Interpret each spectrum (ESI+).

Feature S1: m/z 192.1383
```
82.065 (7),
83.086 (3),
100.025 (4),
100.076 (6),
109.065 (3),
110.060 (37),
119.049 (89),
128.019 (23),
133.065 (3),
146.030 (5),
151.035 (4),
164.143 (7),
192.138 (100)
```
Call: Ion C12H18NO+, likely [M+H]+ of C12H17NO; structure open. Class: Benzene and substituted derivatives. (p = 0.98). Elutes at 526 s.
Peak formulas, by exact mass: 82.065 = C5H8N+; 100.076 = C5H10NO+; 110.060 = C6H8NO+; 119.049 = C8H7O+; 164.143 = C11H18N+; 192.138 = C12H18NO+ (precursor)
Candidates for C12H17NO [M+H]+, with the chance of each: DEET, CCN(CC)C(=O)c1cccc(C)c1 28%; N,N-diethyl-4-methylbenzamide, CCN(CC)C(=O)c1ccc(C)cc1 5%; none of these 67%

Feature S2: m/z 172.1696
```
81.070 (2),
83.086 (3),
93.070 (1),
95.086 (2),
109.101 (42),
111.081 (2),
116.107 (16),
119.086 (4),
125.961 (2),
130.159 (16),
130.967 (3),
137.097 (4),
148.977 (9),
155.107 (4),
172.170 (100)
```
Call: Ion C10H22NO+, likely [M+H]+ of C10H21NO; structure open. (p = 0.94). Elutes at 509 s.
Peak formulas, by exact mass: 81.070 = C6H9+; 83.086 = C6H11+; 95.086 = C7H11+; 109.101 = C8H13+; 116.107 = C6H14NO+; 130.159 = C8H20N+; 172.170 = C10H22NO+ (precursor)

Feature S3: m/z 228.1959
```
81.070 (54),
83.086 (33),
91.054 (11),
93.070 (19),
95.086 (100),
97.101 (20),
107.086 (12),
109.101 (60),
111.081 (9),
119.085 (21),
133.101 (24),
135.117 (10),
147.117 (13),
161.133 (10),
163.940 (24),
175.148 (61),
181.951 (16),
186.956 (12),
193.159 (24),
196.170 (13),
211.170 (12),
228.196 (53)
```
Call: The ion is C13H26NO2+. Class: Fatty Acyls. (p = 1.00). Elutes at 517 s.
Peak formulas, by exact mass: 81.070 = C6H9+; 83.086 = C6H11+; 91.054 = C7H7+; 93.070 = C7H9+; 95.086 = C7H11+; 97.101 = C7H13+; 107.086 = C8H11+; 109.101 = C8H13+; 111.081 = C7H11O+; 119.085 = C9H11+; 133.101 = C10H13+; 135.117 = C10H15+; 147.117 = C11H15+; 161.133 = C12H17+; 175.148 = C13H19+; 193.159 = C13H21O+; 196.170 = C12H22NO+; 211.170 = C13H23O2+; 228.196 = C13H26NO2+ (precursor)

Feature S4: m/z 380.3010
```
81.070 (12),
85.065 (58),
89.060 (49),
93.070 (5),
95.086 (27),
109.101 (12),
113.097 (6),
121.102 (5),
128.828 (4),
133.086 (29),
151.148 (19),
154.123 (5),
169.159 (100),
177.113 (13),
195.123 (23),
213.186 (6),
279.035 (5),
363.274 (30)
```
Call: Ion C19H42NO6+, likely [M+NH4]+ of C19H38O6; structure open. (p = 0.97). Elutes at 520 s.
Peak formulas, by exact mass: 81.070 = C6H9+; 85.065 = C5H9O+; 89.060 = C4H9O2+; 93.070 = C7H9+; 95.086 = C7H11+; 109.101 = C8H13+; 113.097 = C7H13O+; 121.102 = C9H13+; 133.086 = C6H13O3+; 151.148 = C11H19+; 154.123 = C9H16NO+; 169.159 = C11H21O+; 177.113 = C8H17O4+; 195.123 = C8H19O5+; 363.274 = C19H39O6+

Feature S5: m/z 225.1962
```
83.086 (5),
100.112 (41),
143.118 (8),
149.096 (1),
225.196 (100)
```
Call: [M+H]+ of C13H24N2O: Dicyclohexylurea, O=C(NC1CCCCC1)NC1CCCCC1. Class: Organic carbonic acids and derivatives. (p = 0.97). Elutes at 515 s.
Peak formulas, by exact mass: 83.086 = C6H11+ from *C1CCCCC1; 100.112 = C6H14N+ from *NC1CCCCC1; 143.118 = C7H15N2O+ from *NC(=O)NC1CCCCC1; 225.196 = C13H25N2O+ (precursor)
Candidates for C13H24N2O [M+H]+, with the chance of each: Dicyclohexylurea, O=C(NC1CCCCC1)NC1CCCCC1 97%; none of these 3%

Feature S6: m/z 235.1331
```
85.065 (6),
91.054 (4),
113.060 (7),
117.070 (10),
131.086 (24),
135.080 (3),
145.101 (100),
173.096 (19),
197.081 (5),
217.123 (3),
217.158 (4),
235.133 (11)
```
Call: The ion is C14H19O3+. (p = 0.99). Elutes at 509 s.
Peak formulas, by exact mass: 85.065 = C5H9O+; 113.060 = C6H9O2+; 117.070 = C9H9+; 131.086 = C10H11+; 145.101 = C11H13+; 173.096 = C12H13O+; 235.133 = C14H19O3+ (precursor)

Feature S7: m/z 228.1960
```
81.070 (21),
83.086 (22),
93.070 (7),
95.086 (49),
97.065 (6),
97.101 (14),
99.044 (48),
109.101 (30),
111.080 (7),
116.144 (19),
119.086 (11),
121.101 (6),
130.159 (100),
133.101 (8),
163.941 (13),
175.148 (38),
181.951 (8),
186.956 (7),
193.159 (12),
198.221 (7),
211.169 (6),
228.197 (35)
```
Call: Ion C13H26NO2+, likely [M+H]+ of C13H25NO2; structure open. (p = 0.83). Elutes at 526 s.
Peak formulas, by exact mass: 81.070 = C6H9+; 83.086 = C6H11+; 93.070 = C7H9+; 95.086 = C7H11+; 97.065 = C6H9O+; 97.101 = C7H13+; 99.044 = C5H7O2+; 109.101 = C8H13+; 111.080 = C7H11O+; 116.144 = C7H18N+; 119.086 = C9H11+; 121.101 = C9H13+; 130.159 = C8H20N+; 133.101 = C10H13+; 175.148 = C13H19+; 193.159 = C13H21O+; 211.169 = C13H23O2+; 228.197 = C13H26NO2+ (precursor)

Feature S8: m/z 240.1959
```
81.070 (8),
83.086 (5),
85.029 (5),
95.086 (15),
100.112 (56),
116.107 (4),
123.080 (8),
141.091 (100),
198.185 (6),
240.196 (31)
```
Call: The ion is C14H26NO2+. (p = 1.00). Elutes at 508 s.
Peak formulas, by exact mass: 81.070 = C6H9+; 83.086 = C6H11+; 85.029 = C4H5O2+; 95.086 = C7H11+; 100.112 = C6H14N+; 123.080 = C8H11O+; 141.091 = C8H13O2+; 198.185 = C12H24NO+; 240.196 = C14H26NO2+ (precursor)

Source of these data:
Mass spectrometer: Q Exactive
Run type: blank
Method: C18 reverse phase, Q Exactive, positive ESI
Title: Lab ETNP 2017 and 2018
